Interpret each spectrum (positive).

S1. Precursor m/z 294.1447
84.044 19 C4H6NO+
84.081 58 C5H10N+
86.096 4 C5H12N+
103.054 5
120.081 100 C8H10N+
129.102 10 C6H13N2O+
130.050 34 C5H8NO3+
147.076 41 C5H11N2O3+
277.117 6 C14H17N2O4+
294.145 14 C14H20N3O4+ (precursor)
Call: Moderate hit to Phe-Gln, NC(=O)CCC(NC(=O)C(N)Cc1ccccc1)C(=O)O; C14H19N3O4 as [M+H]+. The formula is firmer than the structure. RT = 94 s

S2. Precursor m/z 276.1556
60.045 26 C2H6NO+
69.070 6 C5H9+
72.081 6 C4H10N+
84.081 10 C5H10N+
86.096 88 C5H12N+
87.055 13 C3H7N2O+
91.054 7
120.081 8
126.055 4
128.107 15 C7H14NO+
129.102 4 C6H13N2O+
138.055 18
144.065 4
173.128 100 C8H17N2O2+
201.123 33 C9H17N2O3+
259.143 9
Call: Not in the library, but it fragments like Ser-Ile (CCC(C)C(NC(=O)C(N)CO)C(=O)O) offset by +57.0215 = +C2H3NO. So [M+H]+ of C11H21N3O5. The formula is firmer than the structure. RT = 107 s

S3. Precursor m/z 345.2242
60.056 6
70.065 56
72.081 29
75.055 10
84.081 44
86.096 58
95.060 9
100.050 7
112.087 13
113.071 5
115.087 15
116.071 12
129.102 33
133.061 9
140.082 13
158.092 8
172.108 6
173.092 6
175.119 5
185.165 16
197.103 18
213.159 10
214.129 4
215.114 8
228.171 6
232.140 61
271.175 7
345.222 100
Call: Unassigned. RT = 87 s

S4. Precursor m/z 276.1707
60.045 26 C2H6NO+
67.054 4 C5H7+
69.045 7 C3H5N2+
70.065 6 C4H8N+
72.081 4 C4H10N+
84.081 58 C5H10N+
86.096 55 C5H12N+
91.054 62 C7H7+
99.055 12 C4H7N2O+
112.076 14 C6H10NO+
113.034 6 C4H5N2O2+
117.066 12 C4H9N2O2+
120.081 58 C8H10N+
129.102 14 C6H13N2O+
130.065 12 C9H8N+
132.102 37 C6H14NO2+
143.118 4 C7H15N2O+
145.061 20
147.092 4 C9H11N2+
175.086 29 C10H11N2O+
186.128 11 C13H16N+
189.123 8
203.081 6 C11H11N2O2+
219.134 4
231.149 22 C14H19N2O+
259.144 86 C15H19N2O2+
276.171 100 C15H22N3O2+ (precursor)
Call: Ion C15H22N3O2+, likely [M+H]+ of C15H21N3O2; structure open. Estimated probability 0.92. RT = 173 s.
Possible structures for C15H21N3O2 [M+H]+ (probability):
- 3-(4-aminobutyl)-6-benzylpiperazine-2,5-dione, NCCCCC1NC(=O)C(Cc2ccccc2)NC1=O, p=17%
- CC(C)(N)CC1NC(=O)C(Cc2ccccc2)NC1=O (in silico), p=5%
- none of these, p=78%

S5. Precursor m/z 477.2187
56.050 22 C3H6N+
58.065 7 C3H8N+
70.065 20 C4H8N+
72.081 52 C4H10N+
74.060 66 C3H8NO+
84.044 100 C4H6NO+
84.081 18 C5H10N+
85.028 8 C4H5O2+
86.096 33 C5H12N+
101.071 20 C4H9N2O+
102.055 47 C4H8NO2+
112.075 13 C6H10NO+
116.071 7 C5H10NO2+
118.086 27 C5H12NO2+
129.102 10 C6H13N2O+
130.050 8 C5H8NO3+
140.071 51 C7H10NO2+
159.076 10 C6H11N2O3+
167.082 6 C8H11N2O2+
168.066 22 C8H10NO3+
183.113 45 C9H15N2O2+
185.092 12 C8H13N2O3+
203.102 62 C8H15N2O4+
229.118 88 C10H17N2O4+
231.097 75 C9H15N2O5+
247.128 31 C10H19N2O5+
360.139 32 C14H22N3O8+
477.214 17 C19H33N4O10+ (precursor)
Call: Ion C19H33N4O10+, likely [M+H]+ of C19H32N4O10; structure open. Estimated probability 0.98. RT = 175 s.
Possible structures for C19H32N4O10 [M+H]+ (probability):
- CC(C)C(NC(=O)C(CCC(=O)O)NC(=O)C(CCC(=O)O)NC(=O)C(N)C(C)O)C(=O)O (in silico), p=16%
- none of these, p=84%

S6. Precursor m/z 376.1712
70.065 13 C4H8N+
72.081 10 C4H10N+
73.028 5 C3H5O2+
84.044 18 C4H6NO+
84.081 6 C5H10N+
86.096 78 C5H12N+
87.099 5
88.039 11 C3H6NO2+
102.055 9 C4H8NO2+
130.050 7 C5H8NO3+
138.091 8 C8H12NO+
141.102 16 C7H13N2O+
148.060 32 C5H10NO4+
156.102 12 C8H14NO2+
183.113 10 C9H15N2O2+
184.097 6 C9H14NO3+
201.123 100 C9H17N2O3+
229.118 26 C10H17N2O4+
Call: Ion C15H26N3O8+, likely [M+H]+ of C15H25N3O8; structure open. Estimated probability 0.98. RT = 150 s.
Possible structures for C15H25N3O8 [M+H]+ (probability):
- Asp-Ile-Glu, CCC(C)C(NC(=O)C(N)CC(=O)O)C(=O)NC(CCC(=O)O)C(=O)O, p=7%
- Asp-Leu-Glu, CC(C)CC(NC(=O)C(N)CC(=O)O)C(=O)NC(CCC(=O)O)C(=O)O, p=5%
- none of these, p=88%

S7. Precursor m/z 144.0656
56.050 5 C3H6N+
84.044 100 C4H6NO+
88.039 10 C3H6NO2+
98.096 5
144.066 11 C6H10NO3+ (precursor)
Call: Ion formula C6H10NO3+; adduct and structure open. Likely class: Carboxylic acids and derivatives. Possibly formed in the source. Estimated probability 1.00. RT = 117 s

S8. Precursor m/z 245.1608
60.056 12
70.065 58 C4H8N+
71.049 10 C4H7O+
72.081 13 C4H10N+
84.044 5
84.081 14
85.011 9
86.096 13
88.076 4 C4H10NO+
97.076 3 C5H9N2+
102.037 16
112.087 11 C5H10N3+
113.071 5 C5H9N2O+
114.103 6 C5H12N3+
115.086 16 C5H11N2O+
116.071 38 C5H10NO2+
129.102 5
130.097 5 C5H12N3O+
132.066 5
142.032 8
142.123 3 C8H16NO+
156.048 2
158.092 29 C6H12N3O2+
175.119 21 C6H15N4O2+
185.128 6 C9H17N2O2+
186.112 18 C9H16NO3+
228.134 14 C10H18N3O3+
245.161 100 C10H21N4O3+ (precursor)
Call: C10H20N4O3, [M+H]+: C4:0 N-Acyl Arginine or an isomer (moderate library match). NC(N)=NCCCC(NC(=O)CCC)C(=O)O. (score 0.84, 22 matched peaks). RT = 90 s

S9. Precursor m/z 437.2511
70.065 93 C4H8N+
72.081 9 C4H10N+
74.060 9 C3H8NO+
84.044 8 C4H6NO+
84.081 17 C5H10N+
86.096 50 C5H12N+
102.055 5 C4H8NO2+
110.071 95 C5H8N3+
129.102 9 C6H13N2O+
156.077 95 C6H10N3O2+
157.133 12 C8H17N2O+
162.102 6 C9H12N3+
166.061 6 C7H8N3O2+
233.148 7
235.119 54 C11H15N4O2+
253.129 100 C11H17N4O3+
437.251 34 C20H33N6O5+ (precursor)
Call: Ion C20H33N6O5+, likely [M+H]+ of C20H32N6O5; structure open. Likely class: Polypeptides. Estimated probability 0.99. RT = 178 s.
Possible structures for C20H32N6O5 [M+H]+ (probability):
- CCC(C)C(NC(=O)C(C)N)C(=O)N1CCCC1C(=O)NC(Cc1cnc[nH]1)C(=O)O (in silico), p=8%
- CC(C)CC(NC(=O)C(C)N)C(=O)N1CCCC1C(=O)NC(Cc1cnc[nH]1)C(=O)O (in silico), p=7%
- none of these, p=85%

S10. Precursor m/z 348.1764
56.050 5 C3H6N+
60.044 11 C2H6NO+
69.070 5 C5H9+
70.065 5 C4H8N+
72.081 23 C4H10N+
73.084 5
74.060 28 C3H8NO+
84.044 12 C4H6NO+
84.081 5 C5H10N+
86.096 100 C5H12N+
87.055 7 C3H7N2O+
101.071 5 C4H9N2O+
102.055 5 C4H8NO2+
128.107 5 C7H14NO+
130.050 6 C5H8NO3+
142.123 8 C8H16NO+
148.061 10 C5H10NO4+
173.128 34 C8H17N2O2+
187.144 32 C9H19N2O2+
201.123 17 C9H17N2O3+
215.139 20 C10H19N2O3+
229.118 6 C10H17N2O4+
235.092 9 C8H15N2O6+
330.164 4
Call: Ion C14H26N3O7+, likely [M+H]+ of C14H25N3O7; structure open. Estimated probability 0.98. RT = 95 s

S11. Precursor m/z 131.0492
71.929 5
86.096 15
88.112 9
89.940 6
103.054 100 C8H7+
Call: [M+H-H2O]+, C9H8O2, O=C(O)C=Cc1ccccc1, Cinnamic acid [level 2]. RT = 122 s

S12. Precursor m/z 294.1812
84.044 5
84.081 100 C5H10N+
120.081 26 C8H10N+
129.102 17 C6H13N2O+
130.050 8
147.076 9
147.113 4 C6H15N2O2+
277.154 4 C15H21N2O3+
294.181 19 C15H24N3O3+ (precursor)
Call: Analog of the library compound (NCCCCC(NC(=O)Cc1ccccc1)C(=O)O); mass difference +29.0265, +CH3N. Ion C15H24N3O3+, neutral C15H23N3O3. The formula is firmer than the structure. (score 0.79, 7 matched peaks). RT = 86 s

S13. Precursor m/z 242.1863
69.070 5 C5H9+
70.065 5 C4H8N+
84.081 34 C5H10N+
85.040 14 C3H5N2O+
86.096 32 C5H12N+
96.081 4 C6H10N+
107.049 4 C7H7O+
112.075 11 C6H10NO+
113.035 6 C4H5N2O2+
113.107 19 C6H13N2+
129.102 7 C6H13N2O+
136.062 4
141.102 27 C7H13N2O+
152.143 9 C10H18N+
169.097 5 C8H13N2O2+
197.165 19 C11H21N2O+
225.159 88 C12H21N2O2+
242.186 100 C12H24N3O2+ (precursor)
Call: Ion C12H24N3O2+, likely [M+H]+ of C12H23N3O2; structure open. Estimated probability 0.73. RT = 174 s.
Possible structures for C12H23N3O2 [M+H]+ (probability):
- 3-(4-aminobutyl)-6-(2-methylpropyl)piperazine-2,5-dione, CC(C)CC1NC(=O)C(CCCCN)NC1=O, p=40%
- 3-(4-aminobutyl)-6-[(2S)-butan-2-yl]piperazine-2,5-dione, CCC(C)C1NC(=O)C(CCCCN)NC1=O (in silico), p=10%
- none of these, p=50%

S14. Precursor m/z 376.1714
56.050 8 C3H6N+
70.065 18 C4H8N+
72.081 57 C4H10N+
84.044 97 C4H6NO+
84.081 8 C5H10N+
86.096 100 C5H12N+
87.100 5
88.039 13 C3H6NO2+
102.055 41 C4H8NO2+
118.086 49 C5H12NO2+
130.050 13 C5H8NO3+
138.092 7 C8H12NO+
141.102 11 C7H13N2O+
148.060 31 C5H10NO4+
155.118 5 C8H15N2O+
156.102 13 C8H14NO2+
167.082 11 C8H11N2O2+
168.067 6
183.113 20 C9H15N2O2+
195.076 9 C9H11N2O3+
200.139 8 C9H18N3O2+
201.123 70 C9H17N2O3+
213.087 6 C9H13N2O4+
228.133 5 C10H18N3O3+
229.118 51 C10H17N2O4+
231.097 6 C9H15N2O5+
241.081 19 C10H13N2O5+
259.093 12 C10H15N2O6+
Call: Ion C15H26N3O8+, likely [M+H]+ of C15H25N3O8; structure open. Estimated probability 0.95. RT = 124 s.
Possible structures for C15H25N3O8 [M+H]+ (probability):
- Asp-Ile-Glu, CCC(C)C(NC(=O)C(N)CC(=O)O)C(=O)NC(CCC(=O)O)C(=O)O, p=7%
- Asp-Leu-Glu, CC(C)CC(NC(=O)C(N)CC(=O)O)C(=O)NC(CCC(=O)O)C(=O)O, p=5%
- none of these, p=88%

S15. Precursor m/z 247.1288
55.054 6
69.070 6
72.081 100 C4H10N+
84.044 62 C4H6NO+
86.096 29 C5H12N+
88.039 11 C3H6NO2+
110.023 4
118.086 54 C5H12NO2+
130.050 11 C5H8NO3+
132.102 9 C6H14NO2+
141.102 7
156.102 8 C8H14NO2+
166.086 4
181.060 5
184.097 20 C9H14NO3+
201.123 13
212.091 4
230.102 10 C10H16NO5+
247.128 27 C10H19N2O5+ (precursor)
Call: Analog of gamma-Glutamylleucine (CC(C)CC(NC(=O)CCC(N)C(=O)O)C(=O)O); mass difference -14.0157, -CH2. Ion C10H19N2O5+, neutral C10H18N2O5. Treat the relationship as a lead only. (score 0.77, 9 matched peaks). RT = 121 s

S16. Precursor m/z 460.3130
70.065 12 C4H8N+
72.081 18 C4H10N+
84.044 6 C4H6NO+
84.081 100 C5H10N+
86.096 32 C5H12N+
101.107 6 C5H13N2+
129.102 66 C6H13N2O+
173.129 5 C8H17N2O2+
183.149 7 C10H19N2O+
228.170 5 C11H22N3O2+
341.253 6 C17H33N4O3+
460.319 38
Call: Ion C21H42N5O6+, likely [M+H]+ of C21H41N5O6; structure open. Estimated probability 0.94. RT = 173 s.
Possible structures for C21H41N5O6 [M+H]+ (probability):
- CC(C)CC(NC(=O)C(NC(=O)C(N)CCCCN)C(C)C)C(=O)NC(C(=O)O)C(C)O (in silico), p=8%
- CCC(C)C(NC(=O)C(NC(=O)C(N)CCCCN)C(C)C)C(=O)NC(C(=O)O)C(C)O (in silico), p=3%
- none of these, p=89%

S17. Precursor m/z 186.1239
55.054 8 C4H7+
55.935 10
72.081 100 C4H10N+
82.065 15 C5H8N+
87.055 13 C3H7N2O+
90.948 4
96.081 11 C6H10N+
98.024 17 C4H4NO2+
99.091 7 C5H11N2+
105.935 5
124.076 11 C7H10NO+
127.086 31 C6H11N2O+
128.951 6
141.102 28 C7H13N2O+
163.940 6
169.097 7 C8H13N2O2+
181.950 4
Call: Ion formula probably C8H16N3O2+. Possibly formed in the source. Estimated probability 0.89. RT = 177 s

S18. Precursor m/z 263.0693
68.050 4 C4H6N+
70.065 4 C4H8N+
72.081 6 C4H10N+
76.021 8 C2H6NS+
80.049 24 C5H6N+
84.044 11 C4H6NO+
85.028 20 C4H5O2+
97.011 10 C5H5S+
110.071 6
114.037 18 C5H8NS+
116.016 10 C4H6NOS+
142.032 100 C6H8NOS+
160.043 15 C6H10NO2S+
160.060 4 C6H10NO4+
162.022 4 C5H8NO3S+
170.027 33 C7H8NO2S+
199.054 6 C8H11N2O2S+
200.037 4 C8H10NO3S+
227.048 5 C9H11N2O3S+
245.058 16 C9H13N2O4S+
263.069 29 C9H15N2O5S+ (precursor)
Call: Ion formula C9H15N2O5S+; adduct and structure open. Estimated probability 0.99. RT = 100 s.
Possible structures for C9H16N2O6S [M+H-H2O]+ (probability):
- O=C(O)CCC(O)NC(CS)C(=O)NCC(=O)O (in silico), p=16%
- none of these, p=84%

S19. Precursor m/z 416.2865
69.070 6 C5H9+
70.065 9 C4H8N+
72.081 49 C4H10N+
84.081 49 C5H10N+
86.096 100 C5H12N+
129.102 58 C6H13N2O+
130.086 25 C6H12NO2+
143.118 9 C7H15N2O+
147.113 36 C6H15N2O2+
157.097 6 C7H13N2O2+
260.196 11 C12H26N3O3+
416.286 92 C19H38N5O5+ (precursor)
Call: Ion C19H38N5O5+, likely [M+H]+ of C19H37N5O5; structure open. Estimated probability 0.99. RT = 169 s

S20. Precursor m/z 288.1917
55.054 6 C4H7+
70.065 5 C4H8N+
72.081 72 C4H10N+
84.081 7
86.096 100 C5H12N+
185.165 51 C10H21N2O+
189.123 10 C8H17N2O3+
213.160 29
Call: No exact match. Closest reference: Leucylvaline, CC(C)CC(N)C(=O)NC(C(=O)O)C(C)C ([M+H]+ 231.1703), shifted by +57.0215 (+C2H3NO). Likely C13H25N3O4, observed as [M+H]+. The formula is firmer than the structure. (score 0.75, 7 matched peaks). RT = 172 s

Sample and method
Source: Mus musculus
Mass spectrometer: Q Exactive
Project: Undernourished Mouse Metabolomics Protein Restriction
